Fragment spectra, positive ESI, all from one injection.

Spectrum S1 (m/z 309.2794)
[81.0719 | 27.5 / 83.0860 | 24.5 = C6H11+ / 95.0860 | 26.2 = C7H11+ / 135.1162 | 26.9 = C10H15+ / 213.1865 | 19.5 = C13H25O2+ loss of C7H12 / 245.2263 | 100.0 = C18H29+ loss of C2H8O2 / 246.2376 | 21.5 / 263.2405 | 79.2 / 264.2457 | 22.1 / 309.2798 | 41.9 = C20H37O2+ precursor]
Annotation: The ion is C20H37O2+. Elutes at 426 s.

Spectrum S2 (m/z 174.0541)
[122.0154 | 7.9 / 128.0506 | 19.4 = C9H6N+ loss of CH2O2 / 131.9998 | 11.8 / 132.0424 | 8.8 / 146.0246 | 7.4 / 146.0591 | 100.0 = C9H8NO+ loss of CO / 150.0123 | 23.8 / 154.0695 | 7.4 / 163.0387 | 8.2 / 174.0571 | 8.2]
Annotation: The ion is C10H8NO2+. Elutes at 128 s.
Structure candidates, most likely first: (2-oxo-2,3-dihydro-1H-indol-3-yl)acetic acid, O=C(O)CC1C(O)=Nc2ccccc21 as [M+H-H2O]+ 0.26; N-Phenylmaleimide, O=C1C=CC(=O)N1c1ccccc1 as [M+H]+ 0.04; none of these 0.70

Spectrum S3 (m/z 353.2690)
[81.0704 | 13.6 = C6H9+ / 95.0857 | 18.1 = C7H11+ / 123.1201 | 12.0 / 133.1007 | 12.1 = C10H13+ / 163.1490 | 11.8 = C12H19+ / 243.2078 | 17.4 / 261.2217 | 100.0 = C18H29O+ loss of C3H8O3 / 262.2256 | 15.9 / 335.2574 | 31.6 = C21H35O3+ loss of H2O / 353.2668 | 42.5 = C21H37O4+ precursor]
Annotation: C21H37O4+; most likely C21H36O4 as [M+H]+. No structure assigned. Elutes at 378 s.

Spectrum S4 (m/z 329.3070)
[81.0711 | 10.4 = C6H9+ / 83.0863 | 16.5 = C6H11+ / 121.1033 | 12.4 / 135.1176 | 13.8 = C10H15+ / 149.1331 | 9.7 = C11H17+ / 247.2437 | 36.6 = C18H31+ loss of C2H10O3 / 265.2540 | 62.0 = C18H33O+ loss of C2H8O2 / 266.2596 | 10.6 / 311.2967 | 100.0 = C20H39O2+ loss of H2O / 312.3010 | 19.7]
Annotation: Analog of MG 18:1; mass difference -27.9949, -CO. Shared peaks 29, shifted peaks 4. So [M+H]+ of C20H40O3. The formula is firmer than the structure. Elutes at 449 s.

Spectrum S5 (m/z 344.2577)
[77.0068 | 10.1 / 87.0486 | 9.0 / 105.0335 | 35.1 = C7H5O+ / 141.9909 | 9.4 / 151.1136 | 9.0 / 163.0745 | 100.0 = C10H11O2+ / 164.0777 | 14.9 / 258.1862 | 14.9 / 342.2096 | 10.8 / 344.2538 | 26.0 = C20H35NNaO2+ precursor]
Annotation: The ion is C20H35NNaO2+. This ion alone may not settle the call. Elutes at 360 s.

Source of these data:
Organism: Homo sapiens
Mass spectrometer: impact
Preparation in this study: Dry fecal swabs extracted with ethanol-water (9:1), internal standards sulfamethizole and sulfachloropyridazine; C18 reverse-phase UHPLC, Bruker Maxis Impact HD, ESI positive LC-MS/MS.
Time: day 18
Clinical group: healthy
Method: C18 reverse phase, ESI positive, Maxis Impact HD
Material: feces
Extract: ethanol-water (9:1)
Title: Malawi Legume Study
